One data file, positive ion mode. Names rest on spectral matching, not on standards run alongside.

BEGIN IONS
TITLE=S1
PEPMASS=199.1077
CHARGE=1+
70.0655 24 C4H8N+ (C5H7NO3 lost)
84.0809 56 C5H10N+ (C4H5NO3 lost)
126.0913 21 C7H12NO+ (C2H3NO2 lost)
144.1030 22
151.0867 19 C8H11N2O+ (CH4O2 lost)
163.0867 81 C9H11N2O+ (2 H2O lost)
172.0969 24 C8H14NO3+ (HCN lost)
181.0972 77 C9H13N2O2+ (H2O lost)
182.0814 34 C9H12NO3+ (NH3 lost)
199.1079 100 C9H15N2O3+ precursor
END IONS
The ion is C9H15N2O3+. (p = 0.98). Observed at 28 s.

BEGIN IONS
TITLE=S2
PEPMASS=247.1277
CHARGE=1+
72.0811 27 C4H10N+ (C6H9NO5 lost)
84.0809 33 C5H10N+ (C5H9NO5 lost)
86.0965 100 C5H12N+ (C5H7NO5 lost)
98.0600 26 C5H8NO+ (C5H11NO4 lost)
130.0863 18 C6H12NO2+ (C4H7NO3 lost)
184.0970 18 C9H14NO3+ (CH5NO2 lost)
194.0810 15 C10H12NO3+ (2 H2O + NH3 lost)
200.1279 18
201.1229 25 C9H17N2O3+ (CH2O2 lost)
202.1074 51 C9H16NO4+ (CH3NO lost)
END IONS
Likely formula C10H18N2O5 ([M+H]+, ion C10H19N2O5+). Likely class: Carboxylic acids and derivatives. (p = 0.94). Observed at 24 s.

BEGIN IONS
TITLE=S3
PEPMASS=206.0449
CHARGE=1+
80.0497 13
84.0809 5
99.0077 3
100.0757 14
108.0444 100 C6H6NO+ (C4H2O3 lost)
109.0477 7
136.0393 2
160.0394 11 C9H6NO2+ (CH2O2 lost)
178.0499 20 C9H8NO3+ (CO lost)
206.0447 5 C10H8NO4+ precursor
END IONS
The ion is C10H8NO4+. (p = 0.99). Observed at 36 s.

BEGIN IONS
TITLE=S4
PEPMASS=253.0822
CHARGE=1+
84.0809 20 C5H10N+ (C6H3NO5 lost)
118.0651 24 C8H8N+ (C3H5NO5 lost)
120.0808 38 C8H10N+ (C3H3NO5 lost)
161.0710 34 C9H9N2O+ (C2H4O4 lost)
168.0656 18 C8H10NO3+ (C3H3NO2 lost)
172.0393 22 C10H6NO2+ (CH7NO3 lost)
206.1176 21
207.0764 35 C10H11N2O3+ (CH2O2 lost)
208.0607 27 C10H10NO4+ (CH3NO lost)
253.0818 100 C11H13N2O5+ precursor
END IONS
Likely formula C11H12N2O5 ([M+H]+, ion C11H13N2O5+). (p = 0.94). Observed at 26 s.

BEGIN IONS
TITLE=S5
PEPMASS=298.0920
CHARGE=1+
84.0809 20 C5H10N+
192.0290 63 C9H6NO4+ (C4H10O3 lost)
192.1017 23 C11H14NO2+ (C2H2O5 lost)
194.0811 16 C10H12NO3+ (C3H4O4 lost)
222.0762 34 C11H12NO4+ (C2H4O3 lost)
232.0604 20 C12H10NO4+ (CH6O3 lost)
244.0603 20 C13H10NO4+ (3 H2O lost)
262.0707 56 C13H12NO5+ (2 H2O lost)
264.0864 32
298.0917 100 C13H16NO7+ precursor
END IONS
Tentative composition C13H16NO7+. (p = 0.54). Observed at 38 s.

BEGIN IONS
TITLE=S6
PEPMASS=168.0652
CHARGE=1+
69.0702 100 C5H9+ (C3HNO3 lost)
70.0655 14 C4H8N+ (C4H2O3 lost)
84.9598 68
102.9703 13
112.0756 18 C6H10NO+ (C2O2 lost)
123.0440 28 C7H7O2+ (CH3NO lost)
140.0342 45 C6H6NO3+ (C2H4 lost)
140.0705 96 C7H10NO2+ (CO lost)
141.0740 9
168.0654 22 C8H10NO3+ precursor
END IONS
The ion is C8H10NO3+. (p = 0.99). Observed at 42 s.

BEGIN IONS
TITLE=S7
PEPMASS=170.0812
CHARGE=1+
70.0654 15 C4H8N+ (C4H4O3 lost)
72.0811 7 C4H10N+ (C4H2O3 lost)
84.0809 10 C5H10N+ (C3H2O3 lost)
100.0756 17 C5H10NO+ (C3H2O2 lost)
110.0600 6 C6H8NO+ (C2H4O2 lost)
126.0549 17 C6H8NO2+ (C2H4O lost)
128.0705 5 C6H10NO2+ (C2H2O lost)
134.0600 11 C8H8NO+ (2 H2O lost)
152.0706 52 C8H10NO2+ (H2O lost)
170.0810 100 C8H12NO3+ precursor
END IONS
The ion is C8H12NO3+. (p = 1.00). Observed at 22 s.

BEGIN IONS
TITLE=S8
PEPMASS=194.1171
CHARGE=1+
58.0656 13 C3H8N+ (C8H8O2 lost)
84.0809 9 C5H10N+ (C6H6O2 lost)
120.0441 8 C7H6NO+ (C4H10O lost)
121.0648 6 C8H9O+ (C3H7NO lost)
135.0440 44 C8H7O2+ (C3H9N lost)
142.0335 6
148.1120 34 C10H14N+ (CH2O2 lost)
151.0390 7
177.0540 7
194.1174 100 C11H16NO2+ precursor
END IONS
Likely formula C11H15NO2 ([M+H]+, ion C11H16NO2+). (p = 0.98). Observed at 42 s.
Structure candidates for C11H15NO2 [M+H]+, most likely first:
- 0.23 2-phenyl-2-(propylamino)acetic acid, CCCNC(C(=O)O)c1ccccc1
- 0.77 none of these

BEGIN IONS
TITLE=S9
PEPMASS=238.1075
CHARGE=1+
58.0656 12 C3H8N+ (C9H8O4 lost)
70.0654 11 C4H8N+ (C8H8O4 lost)
72.0811 17 C4H10N+ (C8H6O4 lost)
84.0809 38 C5H10N+ (C7H6O4 lost)
86.0965 13 C5H12N+ (C7H4O4 lost)
146.0964 51 C10H12N+ (C2H4O4 lost)
174.0552 10 C10H8NO2+ (C2H8O2 lost)
192.1018 100 C11H14NO2+ (CH2O2 lost)
193.1064 12
238.1075 33 C12H16NO4+ precursor
END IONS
The ion is C12H16NO4+. (p = 1.00). Observed at 33 s.

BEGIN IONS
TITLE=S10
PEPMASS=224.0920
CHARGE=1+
84.0809 26 C5H10N+ (C6H4O4 lost)
108.0444 29 C6H6NO+ (C5H8O3 lost)
121.0647 16 C8H9O+ (C3H5NO3 lost)
132.0807 47 C9H10N+ (C2H4O4 lost)
162.0551 90 C9H8NO2+ (C2H6O2 lost)
165.0546 20 C9H9O3+ (C2H5NO lost)
178.0504 26 C9H8NO3+ (C2H6O lost)
178.0862 100 C10H12NO2+ (CH2O2 lost)
180.0656 14 C9H10NO3+ (C2H4O lost)
224.0925 20 C11H14NO4+ precursor
END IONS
Likely formula C11H13NO4 ([M+H]+, ion C11H14NO4+). Likely class: Carboxylic acids and derivatives. (p = 0.96). Observed at 33 s.

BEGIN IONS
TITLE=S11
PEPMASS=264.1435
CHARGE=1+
84.0809 26 C5H10N+ (C6H12O6 lost)
86.0965 34 C5H12N+ (C6H10O6 lost)
122.0712 73
144.0477 19
183.0764 30
200.1280 100 C10H18NO3+ (CH2O2 + H2O lost)
217.0644 21
218.1388 29 C10H20NO4+ (CH2O2 lost)
228.1229 38 C11H18NO4+ (2 H2O lost)
246.1335 79 C11H20NO5+ (H2O lost)
END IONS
Likely formula C11H21NO6 ([M+H]+, ion C11H22NO6+). Likely class: Carboxylic acids and derivatives. (p = 0.92). Observed at 24 s.
Structure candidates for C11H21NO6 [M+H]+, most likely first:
- 0.13 CC(C)CC(NCC(=O)C(O)C(O)CO)C(=O)O
- 0.87 none of these

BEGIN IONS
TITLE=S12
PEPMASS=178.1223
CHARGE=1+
58.0656 20 C3H8N+ (C8H8O lost)
72.0811 2 C4H10N+ (C7H6O lost)
84.0809 9 C5H10N+ (C6H6O lost)
91.0542 11 C7H7+ (C4H9NO lost)
118.0322 3
119.0491 47 C8H7O+ (C3H9N lost)
120.0525 4
160.0757 41
161.0795 7
178.1225 100 C11H16NO+ precursor
END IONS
The ion is C11H16NO+. (p = 0.99). Observed at 29 s.
Structure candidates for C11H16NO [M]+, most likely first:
- 0.40 (2-formylphenyl)methyl-trimethylazanium, C[N+](C)(C)Cc1ccccc1C=O
- 0.23 trimethyl(phenacyl)azanium, C[N+](C)(C)CC(=O)c1ccccc1
- 0.37 none of these

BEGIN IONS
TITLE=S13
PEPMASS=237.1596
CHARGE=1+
72.0811 69 C4H10N+ (C9H11NO2 lost)
84.0809 23 C5H10N+ (C8H11NO2 lost)
107.0491 44 C7H7O+ (C6H14N2O lost)
120.0808 39 C8H10N+ (C5H11NO2 lost)
132.0808 69 C9H10N+ (C4H11NO2 lost)
174.0911 20 C11H12NO+ (C2H9NO lost)
178.0862 39 C10H12NO2+ (C3H9N lost)
192.1019 90 C11H14NO2+ (C2H7N lost)
220.1333 100 C13H18NO2+ (NH3 lost)
237.1593 60 C13H21N2O2+ precursor
END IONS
The ion is C13H21N2O2+. (p = 0.99). Observed at 38 s.

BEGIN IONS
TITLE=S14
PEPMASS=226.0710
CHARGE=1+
70.0655 55 C4H8N+ (C6H4O5 lost)
84.0808 12
136.0756 29 C8H10NO+ (C2H2O4 lost)
140.0705 11 C7H10NO2+ (C3H2O3 lost)
152.0707 40 C8H10NO2+ (C2H2O3 lost)
180.0655 97 C9H10NO3+ (CH2O2 lost)
181.0695 12
182.0813 49 C9H12NO3+ (CO2 lost)
208.0604 18 C10H10NO4+ (H2O lost)
226.0712 100 C10H12NO5+ precursor
END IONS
Likely formula C10H11NO5 ([M+H]+, ion C10H12NO5+). (p = 0.84). Observed at 44 s.

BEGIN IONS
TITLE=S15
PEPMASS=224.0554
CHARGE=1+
80.0496 9 C5H6N+ (C5H4O5 lost)
108.0444 100 C6H6NO+ (C4H4O4 lost)
109.0477 7
120.0807 11
160.0394 10 C9H6NO2+ (CH2O2 + H2O lost)
165.0545 4
178.0498 36 C9H8NO3+ (CH2O2 lost)
179.0535 4
180.0654 5 C9H10NO3+ (CO2 lost)
206.0447 22 C10H8NO4+ (H2O lost)
END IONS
Likely formula C10H9NO5 ([M+H]+, ion C10H10NO5+). (p = 0.74). Observed at 36 s.
Structure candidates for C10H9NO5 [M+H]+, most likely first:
- 0.09 O=Cc1ccc2n1C(CC(=O)O)C(=O)OC2 (in silico)
- 0.04 O=C1C=CC(=NC(CC(=O)O)C(=O)O)C=C1 (in silico)
- 0.87 none of these

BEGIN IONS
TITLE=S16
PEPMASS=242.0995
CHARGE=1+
70.0655 4 C4H8N+ (C5H9NaO5 lost)
84.0809 6 C5H10N+ (C4H7NaO5 lost)
86.0965 4 C5H12N+ (C4H5NaO5 lost)
112.0369 11 C3H7NNaO2+ (C6H10O3 lost)
153.0523 8 C6H10NaO3+ (C3H7NO2 lost)
165.0910 2
187.1435 2
210.0875 2
224.0901 12 C9H15NNaO4+ (H2O lost)
242.0998 100 C9H17NNaO5+ precursor
END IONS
Likely formula C9H17NO5 ([M+Na]+, ion C9H17NNaO5+). (p = 0.98). Observed at 34 s.
Structure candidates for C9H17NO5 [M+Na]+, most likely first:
- 0.27 pantothenic acid, CC(C)(CO)C(O)C(=O)NCCC(=O)O
- 0.73 none of these

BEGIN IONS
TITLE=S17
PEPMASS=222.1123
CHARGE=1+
58.0657 46 C3H8N+ (C9H8O3 lost)
84.0810 31 C5H10N+ (C7H6O3 lost)
119.0492 44 C8H7O+ (C4H9NO2 lost)
134.0603 19 C8H8NO+ (C4H8O2 lost)
146.0634 28
163.0389 19 C9H7O3+ (C3H9N lost)
176.1071 43 C11H14NO+ (CH2O2 lost)
178.1226 47 C11H16NO+ (CO2 lost)
206.1172 20
222.1121 100 C12H16NO3+ precursor
END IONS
The ion is C12H16NO3+. (p = 0.99). Observed at 45 s.

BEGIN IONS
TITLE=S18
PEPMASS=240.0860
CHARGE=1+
70.0654 43 C4H8N+ (C7H6O5 lost)
84.0809 72 C5H10N+ (C6H4O5 lost)
87.0441 47 C4H7O2+ (C7H7NO3 lost)
152.0706 60 C8H10NO2+ (C3H4O3 lost)
154.0497 27 C7H8NO3+ (C4H6O2 lost)
194.0811 100 C10H12NO3+ (CH2O2 lost)
204.0659 42 C11H10NO3+ (2 H2O lost)
222.0760 39 C11H12NO4+ (H2O lost)
224.1045 33
240.0853 42 C11H14NO5+ precursor
END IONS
Tentative composition C11H14NO5+. (p = 0.54). Observed at 42 s.

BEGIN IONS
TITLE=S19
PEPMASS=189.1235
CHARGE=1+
84.0809 5 C5H10N+ (C3H7NO3 lost)
86.0965 100 C5H12N+ (C3H5NO3 lost)
87.0998 6
130.1225 4
132.1019 64 C6H14NO2+ (C2H3NO lost)
133.1055 5
143.1179 44 C7H15N2O+ (CH2O2 lost)
144.1216 4
156.0896 3
189.1241 3 C8H17N2O3+ precursor
END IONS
The ion is C8H17N2O3+. Likely class: Carboxylic acids and derivatives. (p = 1.00). Observed at 37 s.

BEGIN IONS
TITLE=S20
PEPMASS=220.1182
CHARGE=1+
72.0447 8 C3H6NO+ (C6H12O4 lost)
85.0649 8 C5H9O+ (C4H9NO4 lost)
90.0549 100 C3H8NO2+ (C6H10O3 lost)
98.0236 8 C4H4NO2+ (C5H14O3 lost)
103.0753 8 C5H11O2+ (C4H7NO3 lost)
116.0341 16 C4H6NO3+ (C5H12O2 lost)
124.0756 11 C7H10NO+ (C2H8O4 lost)
184.0967 22 C9H14NO3+ (2 H2O lost)
202.1072 30 C9H16NO4+ (H2O lost)
220.1180 30 C9H18NO5+ precursor
END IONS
C9H17NO5, seen as [M+H]+. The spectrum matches pantothenic acid, CC(C)(CO)C(O)C(=O)NCCC(=O)O (MSI level 2). Compound class: Organooxygen compounds. Observed at 33 s.

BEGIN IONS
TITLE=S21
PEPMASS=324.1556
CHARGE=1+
60.0561 26
70.0654 11 C4H8N+
84.0809 26 C5H10N+
86.0965 9 C5H12N+
102.0914 100 C5H12NO+
116.0706 9 C5H10NO2+
127.0868 12 C6H11N2O+ (C9H11NO4 lost)
130.0862 13 C6H12NO2+ (C9H10N2O3 lost)
156.0773 9 C6H10N3O2+ (C9H12O3 lost)
324.1539 12 C15H22N3O5+ precursor
END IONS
Tentative composition C15H22N3O5+. (p = 0.70). Observed at 43 s.

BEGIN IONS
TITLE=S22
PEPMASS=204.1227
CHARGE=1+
86.0602 11 C4H8NO+ (C5H10O3 lost)
86.0966 31 C5H12N+ (C4H6O4 lost)
88.0394 19 C3H6NO2+ (C6H12O2 lost)
98.0965 12 C6H12N+ (C3H6O4 lost)
140.0706 11 C7H10NO2+ (C2H8O2 lost)
140.1070 11 C8H14NO+ (CH2O2 + H2O lost)
144.1019 17 C7H14NO2+ (C2H4O2 lost)
158.1177 100 C8H16NO2+ (CH2O2 lost)
159.1214 11
204.1223 16 C9H18NO4+ precursor
END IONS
The ion is C9H18NO4+. (p = 1.00). Observed at 26 s.

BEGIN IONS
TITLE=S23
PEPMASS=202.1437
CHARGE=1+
70.0655 12 C4H8N+ (C6H12O3 lost)
72.0811 6 C4H10N+ (C6H10O3 lost)
84.0809 12 C5H10N+ (C5H10O3 lost)
86.0965 28 C5H12N+ (C5H8O3 lost)
88.0758 11 C4H10NO+ (C6H10O2 lost)
139.0754 5 C8H11O2+ (C2H9NO lost)
156.0656 7
156.1384 100 C9H18NO+ (CH2O2 lost)
157.1423 11
202.1435 19 C10H20NO3+ precursor
END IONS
The ion is C10H20NO3+. (p = 1.00). Observed at 27 s.

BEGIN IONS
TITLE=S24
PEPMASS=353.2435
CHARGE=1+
70.0655 15 C4H8N+
84.0809 58 C5H10N+
86.0965 13 C5H12N+
110.0713 9
128.0706 11 C6H10NO2+
130.0862 26 C6H12NO2+
290.2110 21 C18H28NO2+ (CH5NO2 lost)
308.2196 9
335.2325 37 C19H31N2O3+ (H2O lost)
353.2439 100 C19H33N2O4+ precursor
END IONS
Likely formula C19H32N2O4 ([M+H]+, ion C19H33N2O4+). (p = 0.81). Observed at 26 s.

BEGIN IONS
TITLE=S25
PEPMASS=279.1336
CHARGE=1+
70.0655 27 C4H8N+
72.0811 9 C4H10N+
84.0809 33 C5H10N+ (C9H9NO4 lost)
86.0965 9 C5H12N+ (C9H7NO4 lost)
116.0707 100 C5H10NO2+ (C9H9NO2 lost)
120.0807 14 C8H10N+ (C6H9NO4 lost)
132.0656 12 C5H10NO3+ (C9H9NO lost)
136.0757 84 C8H10NO+ (C6H9NO3 lost)
262.1544 9
279.1336 50 C14H19N2O4+ precursor
END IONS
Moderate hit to tyrosyl-proline, C1CCN(C(=O)C(N)Cc2ccc(O)cc2)C1C(=O)O; C14H18N2O4 as [M+H]+. The formula is firmer than the structure. Belongs to Organic acids and derivatives > Carboxylic acids and derivatives. Observed at 36 s.

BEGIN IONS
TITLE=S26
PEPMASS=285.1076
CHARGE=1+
84.0809 29 C5H10N+
136.0757 17 C8H10NO+ (C4H7NO5 lost)
180.0655 50 C9H10NO3+ (C3H7NO3 lost)
182.0812 36 C9H12NO3+ (C3H5NO3 lost)
207.0765 20 C10H11N2O3+ (C2H6O3 lost)
208.0605 100 C10H10NO4+ (C2H7NO2 lost)
222.0763 31 C11H12NO4+ (CH5NO2 lost)
225.0871 39 C10H13N2O4+ (C2H4O2 lost)
232.0604 33 C12H10NO4+ (2 H2O + NH3 lost)
250.0708 78 C12H12NO5+ (H2O + NH3 lost)
END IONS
The ion is C12H17N2O6+. (p = 0.99). Observed at 34 s.

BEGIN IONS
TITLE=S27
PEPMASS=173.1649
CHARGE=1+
71.0495 8 C4H7O+ (C5H14N2 lost)
72.0811 7 C4H10N+ (C5H11NO lost)
84.0810 8 C5H10N+ (C4H11NO lost)
86.0966 100 C5H12N+ (C4H9NO lost)
87.0998 6
100.0757 12 C5H10NO+ (C4H11N lost)
103.1230 7 C5H15N2+ (C4H6O lost)
114.0914 10 C6H12NO+ (C3H9N lost)
156.1385 43 C9H18NO+ (NH3 lost)
173.1649 54 C9H21N2O+ precursor
END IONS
Likely formula C9H20N2O ([M+H]+, ion C9H21N2O+). Likely class: Carboximidic acids and derivatives. (p = 0.97). Observed at 30 s.

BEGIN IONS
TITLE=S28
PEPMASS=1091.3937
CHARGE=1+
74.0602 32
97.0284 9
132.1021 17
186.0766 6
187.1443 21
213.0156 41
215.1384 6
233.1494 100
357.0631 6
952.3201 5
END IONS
Unassigned. Observed at 45 s.

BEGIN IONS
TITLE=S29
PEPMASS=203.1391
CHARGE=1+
69.0702 15 C5H9+ (C4H10N2O3 lost)
84.0809 7 C5H10N+ (C4H9NO3 lost)
86.0965 81 C5H12N+ (C4H7NO3 lost)
100.0393 34 C4H6NO2+ (C5H13NO lost)
130.0499 8 C5H8NO3+ (C4H11N lost)
132.1019 100 C6H14NO2+ (C3H5NO lost)
156.1384 23
157.1329 14 C8H17N2O+ (CH2O2 lost)
168.1019 8 C9H14NO2+ (H2O + NH3 lost)
186.1124 40 C9H16NO3+ (NH3 lost)
END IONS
The ion is C9H19N2O3+. (p = 0.99). Observed at 38 s.

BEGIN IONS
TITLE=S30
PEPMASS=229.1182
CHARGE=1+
70.0655 24 C4H8N+ (C6H9NO4 lost)
84.0809 18 C5H10N+ (C5H7NO4 lost)
98.0601 19 C5H8NO+ (C5H9NO3 lost)
100.0757 50 C5H10NO+ (C5H7NO3 lost)
132.0113 20
175.0866 24 C10H11N2O+ (3 H2O lost)
193.0972 43 C10H13N2O2+ (2 H2O lost)
194.0810 18 C10H12NO3+ (H2O + NH3 lost)
211.1077 48 C10H15N2O3+ (H2O lost)
229.1183 100 C10H17N2O4+ precursor
END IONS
The ion is C10H17N2O4+. (p = 0.99). Observed at 25 s.

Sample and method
Organism or sample type: Mus musculus
Mass spectrometer: Q Exactive
Preparation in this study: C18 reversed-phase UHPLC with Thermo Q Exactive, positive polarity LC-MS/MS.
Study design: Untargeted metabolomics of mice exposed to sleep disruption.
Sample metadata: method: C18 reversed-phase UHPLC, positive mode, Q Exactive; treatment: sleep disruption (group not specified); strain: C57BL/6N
Title: ONR MouseStudy
